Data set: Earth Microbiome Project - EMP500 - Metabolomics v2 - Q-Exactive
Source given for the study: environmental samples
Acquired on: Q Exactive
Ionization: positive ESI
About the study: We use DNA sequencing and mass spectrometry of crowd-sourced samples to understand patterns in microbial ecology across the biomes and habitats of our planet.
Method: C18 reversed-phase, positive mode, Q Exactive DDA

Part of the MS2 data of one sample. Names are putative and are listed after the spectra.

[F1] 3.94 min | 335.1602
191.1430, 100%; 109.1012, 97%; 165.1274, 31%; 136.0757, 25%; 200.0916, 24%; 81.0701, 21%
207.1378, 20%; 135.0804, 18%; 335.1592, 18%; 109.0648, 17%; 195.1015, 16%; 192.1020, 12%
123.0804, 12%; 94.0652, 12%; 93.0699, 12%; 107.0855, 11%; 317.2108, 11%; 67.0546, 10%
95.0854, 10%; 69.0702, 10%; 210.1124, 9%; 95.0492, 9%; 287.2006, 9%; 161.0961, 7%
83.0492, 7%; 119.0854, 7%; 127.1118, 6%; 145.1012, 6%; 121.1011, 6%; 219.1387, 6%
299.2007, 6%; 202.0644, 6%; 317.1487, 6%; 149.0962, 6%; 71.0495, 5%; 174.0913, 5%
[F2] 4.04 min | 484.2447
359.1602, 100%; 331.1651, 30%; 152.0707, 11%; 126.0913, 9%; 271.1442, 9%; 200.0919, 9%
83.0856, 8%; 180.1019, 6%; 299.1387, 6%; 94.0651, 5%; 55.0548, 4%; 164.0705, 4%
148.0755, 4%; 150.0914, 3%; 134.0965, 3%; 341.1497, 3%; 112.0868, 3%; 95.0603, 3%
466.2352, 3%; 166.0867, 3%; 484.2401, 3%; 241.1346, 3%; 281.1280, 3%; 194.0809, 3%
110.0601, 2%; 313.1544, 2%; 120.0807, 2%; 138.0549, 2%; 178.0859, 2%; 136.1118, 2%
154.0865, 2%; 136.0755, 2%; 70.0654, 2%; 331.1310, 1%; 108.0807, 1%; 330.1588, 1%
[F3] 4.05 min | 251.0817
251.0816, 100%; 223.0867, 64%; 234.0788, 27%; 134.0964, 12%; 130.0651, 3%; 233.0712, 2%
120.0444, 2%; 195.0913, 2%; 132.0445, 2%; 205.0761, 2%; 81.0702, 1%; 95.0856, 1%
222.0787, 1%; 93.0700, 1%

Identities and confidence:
F1 (335.1602): Composition C17H23N2O5+; not identified further. This ion alone may not settle the call.
Peaks: 67.0546 C5H7+ | 69.0702 C5H9+ | 71.0495 C4H7O+ | 81.0701 C6H9+ | 83.0492 C5H7O+ | 93.0699 C7H9+ | 94.0652 C6H8N+ | 95.0492 C6H7O+ | 95.0854 C7H11+ | 107.0855 C8H11+ | 109.0648 C7H9O+ | 109.1012 C8H13+ | 119.0854 C9H11+ | 121.1011 C9H13+ | 123.0804 C8H11O+ | 127.1118 C8H15O+ | 135.0804 C9H11O+ | 136.0757 C8H10NO+ | 145.1012 C11H13+ | 149.0962 C10H13O+ | 161.0961 C11H13O+ | 165.1274 C11H17O+ | 174.0913 C11H12NO+ | 191.1430 C13H19O+ | 192.1020 C11H14NO2+ | 195.1015 C11H15O3+ | 200.0916 C9H14NO4+ | 202.0644 C15H8N+ | 207.1378 C13H19O2+ | 210.1124 C11H16NO3+ | 219.1387 C14H19O2+ | 317.1487 C17H21N2O4+ (loss of H2O) | 335.1592 precursor
F2 (484.2447): Composition C26H34N3O6+; not identified further. Class: Tetrapyrroles and derivatives.
Peaks: 55.0548 C4H7+ | 83.0856 C6H11+ | 94.0651 C6H8N+ | 126.0913 C7H12NO+ | 152.0707 C8H10NO2+ | 180.1019 C10H14NO2+ | 200.0919 C9H14NO4+ | 271.1442 C16H19N2O2+ | 299.1387 C17H19N2O3+ | 331.1651 C18H23N2O4+ | 359.1602 C19H23N2O5+ | 484.2401 precursor
F3 (251.0817): Likely formula C15H10N2O2 ([M+H]+, ion C15H11N2O2+).
Candidates for C15H10N2O2 [M+H]+, with the chance of each: 0.41 5-hydroxy-10H-indolo[3,2-b]quinolin-11-one, O=c1c2ccccc2n(O)c2c1[nH]c1ccccc12 | 0.04 O=c1c2ccccc2[nH]c2c1[nH]c1ccc(O)cc12 (in silico) | 0.55 not listed
Peaks: 130.0651 C9H8N+ | 223.0867 C14H11N2O+ (loss of CO) | 234.0788 C15H10N2O+• | 251.0816 precursor
